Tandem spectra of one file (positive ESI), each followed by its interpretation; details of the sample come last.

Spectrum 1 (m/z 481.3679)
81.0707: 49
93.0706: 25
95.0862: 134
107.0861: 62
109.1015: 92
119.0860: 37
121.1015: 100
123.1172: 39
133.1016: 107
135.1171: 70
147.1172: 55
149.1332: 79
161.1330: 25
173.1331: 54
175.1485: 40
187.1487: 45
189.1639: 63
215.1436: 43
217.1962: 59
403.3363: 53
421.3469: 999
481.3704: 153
Ion formula C32H49O3+; adduct and structure open. Likely class: Prenol lipids. Elutes at 6.9 min.
Fragment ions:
481.3704 C32H49O3+ (precursor)
421.3469 C30H45O+
403.3363 C30H43+
217.1962 C16H25+
215.1436 C15H19O+
189.1639 C14H21+
187.1487 C14H19+
175.1485 C13H19+
173.1331 C13H17+
149.1332 C11H17+
109.1015 C8H13+
107.0861 C8H11+
95.0862 C7H11+
81.0707 C6H9+

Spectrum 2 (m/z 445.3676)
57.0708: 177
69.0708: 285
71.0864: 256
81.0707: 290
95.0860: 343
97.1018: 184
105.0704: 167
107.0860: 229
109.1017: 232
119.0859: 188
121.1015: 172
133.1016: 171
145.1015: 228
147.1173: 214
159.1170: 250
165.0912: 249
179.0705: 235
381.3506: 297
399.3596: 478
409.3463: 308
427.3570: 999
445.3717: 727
Ion formula C29H49O3+; adduct and structure open. Elutes at 7.0 min.
Fragment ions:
445.3717 C29H49O3+ (precursor)
427.3570 C29H47O2+
409.3463 C29H45O+
381.3506 C28H45+
179.0705 C10H11O3+
165.0912 C10H13O2+
159.1170 C12H15+
145.1015 C11H13+
119.0859 C9H11+
109.1017 C8H13+
107.0860 C8H11+
105.0704 C8H9+
97.1018 C7H13+
95.0860 C7H11+
81.0707 C6H9+
71.0864 C5H11+
69.0708 C5H9+
57.0708 C4H9+

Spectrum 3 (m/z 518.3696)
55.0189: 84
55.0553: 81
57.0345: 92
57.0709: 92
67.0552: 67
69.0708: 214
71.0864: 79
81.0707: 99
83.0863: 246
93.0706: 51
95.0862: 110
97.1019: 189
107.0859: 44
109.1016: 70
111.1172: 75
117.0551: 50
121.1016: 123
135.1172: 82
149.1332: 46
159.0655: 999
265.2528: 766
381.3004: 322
C27H52NO8+; most likely C27H48O8 as [M+NH4]+. No structure assigned. Elutes at 7.0 min.
Fragment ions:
381.3004 C23H41O4+
265.2528 C18H33O+
159.0655 C7H11O4+
149.1332 C11H17+
117.0551 C5H9O3+
111.1172 C8H15+
109.1016 C8H13+
107.0859 C8H11+
97.1019 C7H13+
95.0862 C7H11+
93.0706 C7H9+
83.0863 C6H11+
81.0707 C6H9+
71.0864 C5H11+
69.0708 C5H9+
67.0552 C5H7+
57.0709 C4H9+
57.0345 C3H5O+
55.0553 C4H7+
55.0189 C3H3O+
Candidates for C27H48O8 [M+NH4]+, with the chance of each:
2,3-diacetyloxypropyl 12-acetyloxyoctadecanoate, CCCCCCC(CCCCCCCCCCC(=O)OCC(COC(C)=O)OC(C)=O)OC(C)=O, p=0.45
1,3-diacetyloxypropan-2-yl 12-acetyloxyoctadecanoate, CCCCCCC(CCCCCCCCCCC(=O)OC(COC(C)=O)COC(C)=O)OC(C)=O, p=0.07
CCCCCCCC(CCCCCCCCCC(=O)OCC(COC(C)=O)OC(C)=O)OC(C)=O, p=0.06
2,3-diacetyloxypropyl 9-acetyloxyoctadecanoate, CCCCCCCCCC(CCCCCCCC(=O)OCC(COC(C)=O)OC(C)=O)OC(C)=O, p=0.04
1,3-diacetyloxypropan-2-yl 10-acetyloxyoctadecanoate, CCCCCCCCC(CCCCCCCCC(=O)OC(COC(C)=O)COC(C)=O)OC(C)=O, p=0.03
other, p=0.35

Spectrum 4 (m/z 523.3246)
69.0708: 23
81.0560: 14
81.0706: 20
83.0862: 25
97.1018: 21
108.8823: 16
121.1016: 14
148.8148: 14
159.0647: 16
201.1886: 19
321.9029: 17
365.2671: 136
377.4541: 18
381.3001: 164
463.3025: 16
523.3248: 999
C27H48NaO8+; most likely C27H48O8 as [M+Na]+. No structure assigned. Another ion of the same compound would help confirm this. Elutes at 7.0 min.
Fragment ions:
523.3248 C27H48NaO8+ (precursor)
463.3025 C25H44NaO6+
365.2671 C20H38NaO4+
159.0647 C7H11O4+
97.1018 C7H13+
83.0862 C6H11+
81.0706 C6H9+
69.0708 C5H9+

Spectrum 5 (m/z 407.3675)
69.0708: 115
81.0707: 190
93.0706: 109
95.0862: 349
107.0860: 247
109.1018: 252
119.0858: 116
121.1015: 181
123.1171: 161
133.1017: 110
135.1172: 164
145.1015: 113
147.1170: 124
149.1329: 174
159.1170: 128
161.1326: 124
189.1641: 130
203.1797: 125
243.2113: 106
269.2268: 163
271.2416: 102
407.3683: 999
Ion formula C30H47+; adduct and structure open. Elutes at 7.0 min.
Fragment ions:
407.3683 C30H47+ (precursor)
271.2416 C20H31+
269.2268 C20H29+
243.2113 C18H27+
203.1797 C15H23+
189.1641 C14H21+
161.1326 C12H17+
159.1170 C12H15+
149.1329 C11H17+
145.1015 C11H13+
123.1171 C9H15+
119.0858 C9H11+
109.1018 C8H13+
107.0860 C8H11+
95.0862 C7H11+
93.0706 C7H9+
81.0707 C6H9+
69.0708 C5H9+

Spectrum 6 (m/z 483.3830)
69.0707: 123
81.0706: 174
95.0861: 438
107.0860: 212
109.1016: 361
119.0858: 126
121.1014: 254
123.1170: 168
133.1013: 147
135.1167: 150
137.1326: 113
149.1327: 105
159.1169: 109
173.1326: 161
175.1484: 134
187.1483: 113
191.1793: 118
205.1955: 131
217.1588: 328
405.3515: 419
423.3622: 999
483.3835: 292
C32H51O3+; most likely C32H50O3 as [M+H]+. No structure assigned. Likely class: Prenol lipids. Elutes at 7.0 min.
Fragment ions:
483.3835 C32H51O3+ (precursor)
423.3622 C30H47O+
405.3515 C30H45+
217.1588 C15H21O+
205.1955 C15H25+
191.1793 C14H23+
187.1483 C14H19+
175.1484 C13H19+
173.1326 C13H17+
159.1169 C12H15+
149.1327 C11H17+
137.1326 C10H17+
123.1170 C9H15+
119.0858 C9H11+
109.1016 C8H13+
107.0860 C8H11+
95.0861 C7H11+
81.0706 C6H9+
69.0707 C5H9+

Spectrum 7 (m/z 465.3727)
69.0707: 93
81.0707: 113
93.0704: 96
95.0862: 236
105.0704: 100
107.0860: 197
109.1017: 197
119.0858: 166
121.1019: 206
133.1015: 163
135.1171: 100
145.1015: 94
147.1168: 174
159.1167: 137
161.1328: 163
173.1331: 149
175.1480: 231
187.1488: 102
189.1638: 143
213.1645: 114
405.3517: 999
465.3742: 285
Ion formula C32H49O2+; adduct and structure open. Elutes at 7.1 min.
Fragment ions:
465.3742 C32H49O2+ (precursor)
405.3517 C30H45+
213.1645 C16H21+
189.1638 C14H21+
187.1488 C14H19+
175.1480 C13H19+
173.1331 C13H17+
161.1328 C12H17+
159.1167 C12H15+
145.1015 C11H13+
119.0858 C9H11+
109.1017 C8H13+
107.0860 C8H11+
105.0704 C8H9+
95.0862 C7H11+
93.0704 C7H9+
81.0707 C6H9+
69.0707 C5H9+

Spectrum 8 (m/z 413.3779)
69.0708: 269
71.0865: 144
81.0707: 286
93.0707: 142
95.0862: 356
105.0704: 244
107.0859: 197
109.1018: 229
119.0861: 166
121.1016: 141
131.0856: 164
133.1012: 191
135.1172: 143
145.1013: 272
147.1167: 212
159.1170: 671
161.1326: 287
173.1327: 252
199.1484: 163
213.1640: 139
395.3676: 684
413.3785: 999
Ion formula C29H49O+; adduct and structure open. Likely class: Steroids and steroid derivatives. Elutes at 7.1 min.
Fragment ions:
413.3785 C29H49O+ (precursor)
395.3676 C29H47+
213.1640 C16H21+
199.1484 C15H19+
173.1327 C13H17+
161.1326 C12H17+
159.1170 C12H15+
145.1013 C11H13+
131.0856 C10H11+
119.0861 C9H11+
109.1018 C8H13+
107.0859 C8H11+
105.0704 C8H9+
95.0862 C7H11+
93.0707 C7H9+
81.0707 C6H9+
71.0865 C5H11+
69.0708 C5H9+

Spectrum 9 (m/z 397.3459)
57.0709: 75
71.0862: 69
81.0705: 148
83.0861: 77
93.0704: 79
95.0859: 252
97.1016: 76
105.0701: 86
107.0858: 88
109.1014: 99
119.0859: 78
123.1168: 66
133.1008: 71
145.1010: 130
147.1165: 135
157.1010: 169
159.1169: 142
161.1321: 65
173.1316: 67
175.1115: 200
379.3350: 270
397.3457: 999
Ion formula C28H45O+; adduct and structure open. Likely class: Steroids and steroid derivatives. Elutes at 7.1 min.
Fragment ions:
397.3457 C28H45O+ (precursor)
379.3350 C28H43+
175.1115 C12H15O+
161.1321 C12H17+
159.1169 C12H15+
157.1010 C12H13+
145.1010 C11H13+
123.1168 C9H15+
119.0859 C9H11+
109.1014 C8H13+
107.0858 C8H11+
105.0701 C8H9+
97.1016 C7H13+
95.0859 C7H11+
93.0704 C7H9+
83.0861 C6H11+
81.0705 C6H9+
71.0862 C5H11+
57.0709 C4H9+

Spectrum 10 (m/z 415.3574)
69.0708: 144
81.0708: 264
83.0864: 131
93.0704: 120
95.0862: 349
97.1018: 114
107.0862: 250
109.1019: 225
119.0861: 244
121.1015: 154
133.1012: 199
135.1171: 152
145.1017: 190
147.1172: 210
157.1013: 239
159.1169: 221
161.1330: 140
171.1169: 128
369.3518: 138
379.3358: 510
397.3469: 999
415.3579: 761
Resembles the [M+H-H2O]+ spectrum of cholestan-6-oxo-3,5-diol (LMST01010126) (CC(C)CCCC(C)C1CCC2C3CC(=O)C4(O)CC(O)CCC4(C)C3CCC12C, m/z 401.3414); the precursor differs by +CH2. Ion formula C28H47O2+. Likely change: one more CH2 (methylated form or homolog). The link is tentative. Elutes at 7.1 min.
Fragment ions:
415.3579 C28H47O2+ (precursor)
397.3469 C28H45O+
379.3358 C28H43+
171.1169 C13H15+
161.1330 C12H17+
159.1169 C12H15+
157.1013 C12H13+
145.1017 C11H13+
119.0861 C9H11+
109.1019 C8H13+
107.0862 C8H11+
97.1018 C7H13+
95.0862 C7H11+
93.0704 C7H9+
83.0864 C6H11+
81.0708 C6H9+
69.0708 C5H9+

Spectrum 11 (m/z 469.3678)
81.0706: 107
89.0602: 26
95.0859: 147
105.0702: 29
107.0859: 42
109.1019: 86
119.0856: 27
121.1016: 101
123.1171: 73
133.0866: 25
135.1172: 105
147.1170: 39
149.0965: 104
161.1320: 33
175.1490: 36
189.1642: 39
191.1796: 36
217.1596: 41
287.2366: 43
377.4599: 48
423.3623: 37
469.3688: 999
C31H49O3+; most likely C31H48O3 as [M+H]+. No structure assigned. Likely class: Prenol lipids. Elutes at 7.2 min.
Fragment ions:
469.3688 C31H49O3+ (precursor)
423.3623 C30H47O+
287.2366 C20H31O+
217.1596 C15H21O+
191.1796 C14H23+
189.1642 C14H21+
175.1490 C13H19+
161.1320 C12H17+
149.0965 C10H13O+
123.1171 C9H15+
119.0856 C9H11+
109.1019 C8H13+
107.0859 C8H11+
105.0702 C8H9+
95.0859 C7H11+
81.0706 C6H9+

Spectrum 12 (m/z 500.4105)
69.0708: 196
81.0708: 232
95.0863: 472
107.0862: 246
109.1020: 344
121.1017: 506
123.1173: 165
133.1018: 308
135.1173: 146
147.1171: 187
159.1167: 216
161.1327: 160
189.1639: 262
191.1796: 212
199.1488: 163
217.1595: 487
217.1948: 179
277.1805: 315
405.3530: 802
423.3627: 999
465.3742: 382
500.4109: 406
Ion formula C32H54NO3+; adduct and structure open. Likely class: Prenol lipids. Elutes at 7.3 min.
Fragment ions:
500.4109 C32H54NO3+ (precursor)
465.3742 C32H49O2+
423.3627 C30H47O+
405.3530 C30H45+
277.1805 C17H25O3+
217.1948 C16H25+
217.1595 C15H21O+
199.1488 C15H19+
191.1796 C14H23+
189.1639 C14H21+
161.1327 C12H17+
159.1167 C12H15+
123.1173 C9H15+
109.1020 C8H13+
107.0862 C8H11+
95.0863 C7H11+
81.0708 C6H9+
69.0708 C5H9+

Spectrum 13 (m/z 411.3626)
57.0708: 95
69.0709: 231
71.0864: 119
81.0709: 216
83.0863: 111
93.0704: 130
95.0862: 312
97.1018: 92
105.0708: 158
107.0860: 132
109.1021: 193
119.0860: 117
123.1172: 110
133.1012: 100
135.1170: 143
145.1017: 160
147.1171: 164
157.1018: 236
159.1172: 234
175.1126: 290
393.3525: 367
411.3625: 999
Ion formula C29H47O+; adduct and structure open. Likely class: Steroids and steroid derivatives. Elutes at 7.3 min.
Fragment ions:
411.3625 C29H47O+ (precursor)
393.3525 C29H45+
175.1126 C12H15O+
159.1172 C12H15+
157.1018 C12H13+
145.1017 C11H13+
123.1172 C9H15+
119.0860 C9H11+
109.1021 C8H13+
107.0860 C8H11+
105.0708 C8H9+
97.1018 C7H13+
95.0862 C7H11+
93.0704 C7H9+
83.0863 C6H11+
81.0709 C6H9+
71.0864 C5H11+
69.0709 C5H9+
57.0708 C4H9+

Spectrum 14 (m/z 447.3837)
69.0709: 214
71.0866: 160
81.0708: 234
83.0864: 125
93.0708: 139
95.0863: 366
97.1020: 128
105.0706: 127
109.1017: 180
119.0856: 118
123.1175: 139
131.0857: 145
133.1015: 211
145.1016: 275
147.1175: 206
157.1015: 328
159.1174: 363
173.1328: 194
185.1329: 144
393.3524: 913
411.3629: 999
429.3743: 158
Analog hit: cholestan-6-oxo-3,5-diol (LMST01010126) | CC(C)CCCC(C)C1CCC2C3CC(=O)C4(O)CC(O)CCC4(C)C3CCC12C | [M+H]+ | delta +28.0313 | +C2H4. Ion C29H51O3+, neutral C29H50O3. Elutes at 7.3 min.
Fragment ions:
429.3743 C29H49O2+
411.3629 C29H47O+
393.3524 C29H45+
185.1329 C14H17+
173.1328 C13H17+
159.1174 C12H15+
157.1015 C12H13+
145.1016 C11H13+
131.0857 C10H11+
123.1175 C9H15+
119.0856 C9H11+
109.1017 C8H13+
105.0706 C8H9+
97.1020 C7H13+
95.0863 C7H11+
93.0708 C7H9+
83.0864 C6H11+
81.0708 C6H9+
71.0866 C5H11+
69.0709 C5H9+

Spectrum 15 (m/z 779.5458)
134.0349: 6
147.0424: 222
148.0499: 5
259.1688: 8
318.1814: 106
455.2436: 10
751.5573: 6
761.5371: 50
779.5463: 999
Not annotated. Elutes at 7.4 min.

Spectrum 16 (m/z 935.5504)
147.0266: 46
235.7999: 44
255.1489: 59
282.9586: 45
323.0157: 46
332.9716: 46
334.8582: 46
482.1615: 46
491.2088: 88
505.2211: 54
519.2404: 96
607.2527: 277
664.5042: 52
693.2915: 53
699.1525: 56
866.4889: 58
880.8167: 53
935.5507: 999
Unknown. Elutes at 7.5 min.

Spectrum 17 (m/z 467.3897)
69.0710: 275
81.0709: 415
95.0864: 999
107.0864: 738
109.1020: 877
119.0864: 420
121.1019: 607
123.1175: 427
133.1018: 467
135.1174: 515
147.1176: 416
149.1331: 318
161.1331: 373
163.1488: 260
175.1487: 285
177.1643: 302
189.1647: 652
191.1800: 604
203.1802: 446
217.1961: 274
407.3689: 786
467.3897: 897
Ion formula C32H51O2+; adduct and structure open. Likely class: Prenol lipids. Elutes at 7.5 min.
Fragment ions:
467.3897 C32H51O2+ (precursor)
407.3689 C30H47+
217.1961 C16H25+
203.1802 C15H23+
191.1800 C14H23+
189.1647 C14H21+
177.1643 C13H21+
175.1487 C13H19+
163.1488 C12H19+
161.1331 C12H17+
149.1331 C11H17+
123.1175 C9H15+
119.0864 C9H11+
109.1020 C8H13+
107.0864 C8H11+
95.0864 C7H11+
81.0709 C6H9+
69.0710 C5H9+

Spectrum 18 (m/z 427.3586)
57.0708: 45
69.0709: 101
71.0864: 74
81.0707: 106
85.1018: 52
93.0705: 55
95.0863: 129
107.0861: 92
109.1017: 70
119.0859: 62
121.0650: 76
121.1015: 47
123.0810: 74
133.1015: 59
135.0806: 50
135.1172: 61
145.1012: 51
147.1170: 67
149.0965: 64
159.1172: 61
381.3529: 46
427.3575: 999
Ion formula C29H47O2+; adduct and structure open. Elutes at 7.6 min.
Fragment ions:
427.3575 C29H47O2+ (precursor)
381.3529 C28H45+
159.1172 C12H15+
149.0965 C10H13O+
145.1012 C11H13+
135.0806 C9H11O+
123.0810 C8H11O+
121.0650 C8H9O+
119.0859 C9H11+
109.1017 C8H13+
107.0861 C8H11+
95.0863 C7H11+
93.0705 C7H9+
85.1018 C6H13+
81.0707 C6H9+
71.0864 C5H11+
69.0709 C5H9+
57.0708 C4H9+

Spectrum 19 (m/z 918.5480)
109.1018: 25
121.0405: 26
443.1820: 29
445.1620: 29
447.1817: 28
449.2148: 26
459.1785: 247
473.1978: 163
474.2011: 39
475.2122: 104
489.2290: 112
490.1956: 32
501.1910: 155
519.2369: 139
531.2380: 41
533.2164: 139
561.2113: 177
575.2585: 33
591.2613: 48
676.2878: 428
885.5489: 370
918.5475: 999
Unknown. Elutes at 7.8 min.

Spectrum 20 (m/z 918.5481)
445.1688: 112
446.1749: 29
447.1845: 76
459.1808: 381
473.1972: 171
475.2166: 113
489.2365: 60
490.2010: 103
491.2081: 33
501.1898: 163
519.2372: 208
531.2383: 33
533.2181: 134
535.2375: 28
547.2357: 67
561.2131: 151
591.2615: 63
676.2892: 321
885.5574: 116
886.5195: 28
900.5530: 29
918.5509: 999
Not annotated. Elutes at 7.8 min.

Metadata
Sample origin: Cerbera manghas
Instrument: Q Exactive
Sample metadata: material: leaves; method: Q Exactive, reverse phase C18, ESI positive; extract: ethyl acetate (100%)
Study: sdiv ecometabolomics toydataset
Repository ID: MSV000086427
